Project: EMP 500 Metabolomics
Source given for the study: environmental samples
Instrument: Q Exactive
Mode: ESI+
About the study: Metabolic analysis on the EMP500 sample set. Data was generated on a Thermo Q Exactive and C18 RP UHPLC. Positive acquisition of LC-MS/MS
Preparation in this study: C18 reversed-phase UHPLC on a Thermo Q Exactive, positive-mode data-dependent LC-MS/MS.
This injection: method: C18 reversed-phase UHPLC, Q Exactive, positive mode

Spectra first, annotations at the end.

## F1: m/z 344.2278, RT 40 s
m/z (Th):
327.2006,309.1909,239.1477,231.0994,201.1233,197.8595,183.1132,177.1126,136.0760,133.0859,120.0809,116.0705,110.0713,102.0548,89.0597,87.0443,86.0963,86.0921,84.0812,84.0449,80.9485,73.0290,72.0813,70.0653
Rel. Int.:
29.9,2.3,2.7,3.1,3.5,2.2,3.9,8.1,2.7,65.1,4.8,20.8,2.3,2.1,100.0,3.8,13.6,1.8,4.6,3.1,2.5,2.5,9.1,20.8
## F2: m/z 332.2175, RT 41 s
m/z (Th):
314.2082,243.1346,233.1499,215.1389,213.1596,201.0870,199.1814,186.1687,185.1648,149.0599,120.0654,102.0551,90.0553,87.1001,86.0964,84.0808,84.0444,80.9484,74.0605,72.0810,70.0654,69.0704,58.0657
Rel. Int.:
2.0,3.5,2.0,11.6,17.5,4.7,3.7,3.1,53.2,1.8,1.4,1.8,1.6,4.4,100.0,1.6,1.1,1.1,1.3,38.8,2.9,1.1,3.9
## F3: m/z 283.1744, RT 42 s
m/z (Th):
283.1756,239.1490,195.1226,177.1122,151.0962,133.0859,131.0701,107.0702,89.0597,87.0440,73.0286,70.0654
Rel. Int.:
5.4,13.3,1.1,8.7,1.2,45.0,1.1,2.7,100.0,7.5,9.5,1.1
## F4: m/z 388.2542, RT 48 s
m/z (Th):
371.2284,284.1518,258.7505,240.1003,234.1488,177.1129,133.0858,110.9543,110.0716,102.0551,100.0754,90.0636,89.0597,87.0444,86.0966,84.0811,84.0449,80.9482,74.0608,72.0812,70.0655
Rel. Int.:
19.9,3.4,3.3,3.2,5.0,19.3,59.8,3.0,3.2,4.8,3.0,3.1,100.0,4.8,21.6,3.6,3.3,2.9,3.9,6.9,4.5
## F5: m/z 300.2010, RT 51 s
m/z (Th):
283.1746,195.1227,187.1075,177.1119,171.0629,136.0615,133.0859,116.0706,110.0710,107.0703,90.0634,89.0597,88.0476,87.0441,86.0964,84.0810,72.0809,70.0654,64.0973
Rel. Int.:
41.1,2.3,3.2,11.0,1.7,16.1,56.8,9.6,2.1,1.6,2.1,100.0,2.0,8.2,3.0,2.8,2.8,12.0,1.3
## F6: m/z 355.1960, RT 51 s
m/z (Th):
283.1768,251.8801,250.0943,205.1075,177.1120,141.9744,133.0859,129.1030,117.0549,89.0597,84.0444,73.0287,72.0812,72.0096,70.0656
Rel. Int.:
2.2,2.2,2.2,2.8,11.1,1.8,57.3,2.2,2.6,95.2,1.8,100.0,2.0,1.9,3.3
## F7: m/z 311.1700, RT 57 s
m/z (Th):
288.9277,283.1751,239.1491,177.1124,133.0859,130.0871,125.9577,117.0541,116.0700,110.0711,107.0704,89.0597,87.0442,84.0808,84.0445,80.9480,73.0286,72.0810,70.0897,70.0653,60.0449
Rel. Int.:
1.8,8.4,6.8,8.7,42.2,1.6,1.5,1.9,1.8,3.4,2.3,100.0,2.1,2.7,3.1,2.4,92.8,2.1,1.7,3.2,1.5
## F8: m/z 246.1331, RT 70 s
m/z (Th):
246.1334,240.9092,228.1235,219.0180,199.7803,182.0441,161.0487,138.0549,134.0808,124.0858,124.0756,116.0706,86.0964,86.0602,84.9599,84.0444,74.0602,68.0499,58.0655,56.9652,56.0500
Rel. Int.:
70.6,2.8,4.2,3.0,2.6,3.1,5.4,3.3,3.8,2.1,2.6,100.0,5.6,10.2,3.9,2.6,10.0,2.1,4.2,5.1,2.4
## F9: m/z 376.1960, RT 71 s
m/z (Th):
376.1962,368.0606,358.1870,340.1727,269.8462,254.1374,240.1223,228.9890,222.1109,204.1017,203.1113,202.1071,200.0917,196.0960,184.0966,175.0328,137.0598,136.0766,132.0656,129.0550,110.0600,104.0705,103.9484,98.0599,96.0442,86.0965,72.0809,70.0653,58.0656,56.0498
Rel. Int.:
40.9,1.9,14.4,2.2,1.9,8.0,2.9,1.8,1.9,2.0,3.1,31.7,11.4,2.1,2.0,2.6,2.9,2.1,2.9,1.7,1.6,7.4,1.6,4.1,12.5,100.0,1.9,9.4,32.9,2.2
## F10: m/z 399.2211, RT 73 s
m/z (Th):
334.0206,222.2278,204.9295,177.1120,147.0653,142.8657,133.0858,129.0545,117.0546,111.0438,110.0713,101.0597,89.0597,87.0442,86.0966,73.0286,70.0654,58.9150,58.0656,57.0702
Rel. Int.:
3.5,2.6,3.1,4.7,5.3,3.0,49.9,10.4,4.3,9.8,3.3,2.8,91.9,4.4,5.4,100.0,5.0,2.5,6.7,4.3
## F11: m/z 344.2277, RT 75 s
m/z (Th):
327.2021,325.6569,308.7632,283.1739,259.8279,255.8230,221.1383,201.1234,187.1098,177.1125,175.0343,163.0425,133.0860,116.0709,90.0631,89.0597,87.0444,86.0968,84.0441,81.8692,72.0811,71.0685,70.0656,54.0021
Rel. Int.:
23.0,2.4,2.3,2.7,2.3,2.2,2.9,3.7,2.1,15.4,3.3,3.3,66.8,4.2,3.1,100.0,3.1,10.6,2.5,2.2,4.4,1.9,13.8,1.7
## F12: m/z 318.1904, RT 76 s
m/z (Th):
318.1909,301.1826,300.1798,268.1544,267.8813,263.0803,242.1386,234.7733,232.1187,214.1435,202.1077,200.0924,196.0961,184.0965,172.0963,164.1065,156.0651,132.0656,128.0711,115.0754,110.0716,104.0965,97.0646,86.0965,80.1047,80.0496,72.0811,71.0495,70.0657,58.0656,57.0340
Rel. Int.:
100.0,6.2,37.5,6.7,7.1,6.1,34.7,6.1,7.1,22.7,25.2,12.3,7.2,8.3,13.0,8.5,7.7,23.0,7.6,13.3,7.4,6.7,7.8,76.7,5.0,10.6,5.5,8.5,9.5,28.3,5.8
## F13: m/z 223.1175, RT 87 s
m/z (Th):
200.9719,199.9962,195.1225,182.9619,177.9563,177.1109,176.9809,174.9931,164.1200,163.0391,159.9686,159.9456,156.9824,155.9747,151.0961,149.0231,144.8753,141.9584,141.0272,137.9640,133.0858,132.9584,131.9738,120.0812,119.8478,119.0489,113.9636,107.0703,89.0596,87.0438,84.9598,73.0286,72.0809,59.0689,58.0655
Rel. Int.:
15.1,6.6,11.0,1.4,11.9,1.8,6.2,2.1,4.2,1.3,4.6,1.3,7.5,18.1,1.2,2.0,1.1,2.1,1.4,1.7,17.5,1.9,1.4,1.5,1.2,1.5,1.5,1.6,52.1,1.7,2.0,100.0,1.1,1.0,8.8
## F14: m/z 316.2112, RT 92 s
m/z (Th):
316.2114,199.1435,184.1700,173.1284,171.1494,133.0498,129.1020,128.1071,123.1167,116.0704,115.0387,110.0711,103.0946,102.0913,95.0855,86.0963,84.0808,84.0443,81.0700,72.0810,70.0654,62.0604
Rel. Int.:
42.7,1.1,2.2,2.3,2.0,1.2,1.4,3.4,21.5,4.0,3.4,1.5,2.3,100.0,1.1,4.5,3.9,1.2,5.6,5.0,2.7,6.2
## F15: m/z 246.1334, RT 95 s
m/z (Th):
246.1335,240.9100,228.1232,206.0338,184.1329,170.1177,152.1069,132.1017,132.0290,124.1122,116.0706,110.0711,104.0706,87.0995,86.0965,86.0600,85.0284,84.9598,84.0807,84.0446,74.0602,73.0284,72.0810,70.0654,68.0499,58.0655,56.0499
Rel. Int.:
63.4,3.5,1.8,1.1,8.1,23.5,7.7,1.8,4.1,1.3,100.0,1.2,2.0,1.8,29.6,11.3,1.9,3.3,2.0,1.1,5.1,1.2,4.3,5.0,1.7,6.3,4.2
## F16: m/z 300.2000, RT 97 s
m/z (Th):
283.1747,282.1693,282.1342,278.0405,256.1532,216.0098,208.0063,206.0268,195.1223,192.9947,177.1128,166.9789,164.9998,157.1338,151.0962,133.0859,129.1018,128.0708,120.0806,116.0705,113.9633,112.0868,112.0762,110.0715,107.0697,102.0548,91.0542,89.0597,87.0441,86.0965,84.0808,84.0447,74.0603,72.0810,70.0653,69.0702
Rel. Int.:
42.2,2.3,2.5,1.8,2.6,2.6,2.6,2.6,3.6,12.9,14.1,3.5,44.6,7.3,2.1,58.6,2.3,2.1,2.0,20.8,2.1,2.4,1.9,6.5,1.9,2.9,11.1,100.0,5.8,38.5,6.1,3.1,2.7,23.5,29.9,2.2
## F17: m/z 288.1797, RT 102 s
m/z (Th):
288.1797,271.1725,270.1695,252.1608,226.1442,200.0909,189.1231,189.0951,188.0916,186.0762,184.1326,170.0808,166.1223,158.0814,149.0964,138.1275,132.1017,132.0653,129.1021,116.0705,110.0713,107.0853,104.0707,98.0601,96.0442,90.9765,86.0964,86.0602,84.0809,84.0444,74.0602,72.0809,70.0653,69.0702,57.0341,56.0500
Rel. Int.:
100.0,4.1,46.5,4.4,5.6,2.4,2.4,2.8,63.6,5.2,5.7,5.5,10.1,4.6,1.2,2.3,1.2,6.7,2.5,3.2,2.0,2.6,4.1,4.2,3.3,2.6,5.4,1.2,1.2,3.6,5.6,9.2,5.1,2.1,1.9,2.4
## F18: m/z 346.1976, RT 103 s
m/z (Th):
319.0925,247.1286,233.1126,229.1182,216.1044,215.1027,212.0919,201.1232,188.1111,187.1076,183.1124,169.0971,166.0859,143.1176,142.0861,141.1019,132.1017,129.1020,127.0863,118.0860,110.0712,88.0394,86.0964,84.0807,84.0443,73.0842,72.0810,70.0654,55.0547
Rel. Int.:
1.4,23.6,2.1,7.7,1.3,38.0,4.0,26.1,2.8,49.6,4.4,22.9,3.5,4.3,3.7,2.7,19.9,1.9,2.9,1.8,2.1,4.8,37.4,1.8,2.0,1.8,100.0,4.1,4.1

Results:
F1 (344.2278): The ion is C14H34NO8+. Likely class: Organooxygen compounds.
F2 (332.2175): Likely formula C15H29N3O5 ([M+H]+, ion C15H30N3O5+).
Possible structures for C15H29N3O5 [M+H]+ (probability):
- Leu-Val-Thr, CC(C)CC(N)C(=O)NC(C(=O)NC(C(=O)O)C(C)O)C(C)C: 0.09
- Ile-Val-Thr, CCC(C)C(N)C(=O)NC(C(=O)NC(C(=O)O)C(C)O)C(C)C: 0.03
- none of these: 0.88
F3 (283.1744): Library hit: Hexaethylene glycol; C12H26O7; [M+H]+; C(CO)OCCOCCOCCOCCOCCO. A positional isomer or stereoisomer could give the same spectrum. Compound class: Organic oxygen compounds / Organooxygen compounds.
F4 (388.2542): The ion is C16H38NO9+. Likely class: Organooxygen compounds.
F5 (300.2010): Best structure, with high confidence: Hexaethylene glycol, OCCOCCOCCOCCOCCOCCO (C12H26O7, [M+NH4]+). Likely class: Organooxygen compounds.
Possible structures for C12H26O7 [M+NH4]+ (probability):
- Hexaethylene glycol, OCCOCCOCCOCCOCCOCCO: 0.92
- none of these: 0.08
F6 (355.1960): Fragments: 89.0597 C4H9O2+, 73.0287 C3H5O2+. Likely formula C15H30O9 ([M+H]+, ion C15H31O9+). Likely class: Carboxylic acids and derivatives.
Possible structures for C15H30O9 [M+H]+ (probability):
- O=COCCOCCOCCOCCOCCOCCOCCO (in silico): 0.22
- none of these: 0.78
F7 (311.1700): Peaks explained: 89.0597 C4H9O2+, 73.0286 C3H5O2+. Likely formula C13H26O8 ([M+H]+, ion C13H27O8+). Likely class: Carboxylic acids and derivatives.
Possible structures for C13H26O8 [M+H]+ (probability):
- O=COCCOCCOCCOCCOCCOCCO: 0.58
- O=C(O)CCOCCOCCOCCOCCOCCO: 0.03
- none of these: 0.39
F8 (246.1331): The ion is C11H20NO5+. Another ion of the same compound would help confirm this.
F9 (376.1960): Tentative composition C17H30NO8+.
F10 (399.2211): Likely formula C17H34O10 ([M+H]+, ion C17H35O10+).
Possible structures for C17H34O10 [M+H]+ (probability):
- O=COCCOCCOCCOCCOCCOCCOCCOCCO (in silico): 0.17
- O=C(O)CCOCCOCCOCCOCCOCCOCCOCCO: 0.15
- none of these: 0.68
F11 (344.2277): Best structure, with high confidence: heptaethylene glycol, OCCOCCOCCOCCOCCOCCOCCO (C14H30O8, [M+NH4]+). Likely class: Organooxygen compounds.
Possible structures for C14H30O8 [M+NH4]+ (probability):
- heptaethylene glycol, OCCOCCOCCOCCOCCOCCOCCO: 0.93
- none of these: 0.07
F12 (318.1904): Tentative composition C15H28NO6+.
F13 (223.1175): Likely formula C9H18O6 ([M+H]+, ion C9H19O6+). Likely class: Carboxylic acids and derivatives.
Possible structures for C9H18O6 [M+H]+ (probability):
- 2-[2-[2-(2-hydroxyethoxy)ethoxy]ethoxy]ethyl formate, O=COCCOCCOCCOCCO: 0.62
- none of these: 0.38
F14 (316.2112): Fragments: 123.1167 C9H15+, 102.0913 C5H12NO+, 62.0604 C2H8NO+. Likely formula C16H29NO5 ([M+H]+, ion C16H30NO5+). Likely class: Fatty Acyls.
Possible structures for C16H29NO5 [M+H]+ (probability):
- COC(=O)CCC(=O)OCCN1C(C)(C)CC(O)CC1(C)C: 0.10
- CC1(C)CC(OC(=O)CCCC(=O)O)CC(C)(C)N1CCO (in silico): 0.04
- COC(=O)CCC(=O)OC1CC(C)(C)N(CCO)C(C)(C)C1 (in silico): 0.04
- none of these: 0.82
F15 (246.1334): The ion is C11H20NO5+. Another ion of the same compound would help confirm this.
F16 (300.2000): Fragment formulas: 283.1747 C12H27O7+, 133.0859 C6H13O3+, 91.0542 C7H7+, 89.0597 C4H9O2+, 87.0441 C4H7O2+. The ion is C12H30NO7+. Likely class: Organooxygen compounds.
F17 (288.1797): The ion is C14H26NO5+.
F18 (346.1976): Likely formula C15H27N3O6 ([M+H]+, ion C15H28N3O6+). Likely class: Polypeptides.
Possible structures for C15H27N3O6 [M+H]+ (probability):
- Val-Asp-Ile, CCC(C)C(NC(=O)C(CC(=O)O)NC(=O)C(N)C(C)C)C(=O)O: 0.09
- Val-Asp-Leu, CC(C)CC(NC(=O)C(CC(=O)O)NC(=O)C(N)C(C)C)C(=O)O: 0.07
- none of these: 0.84
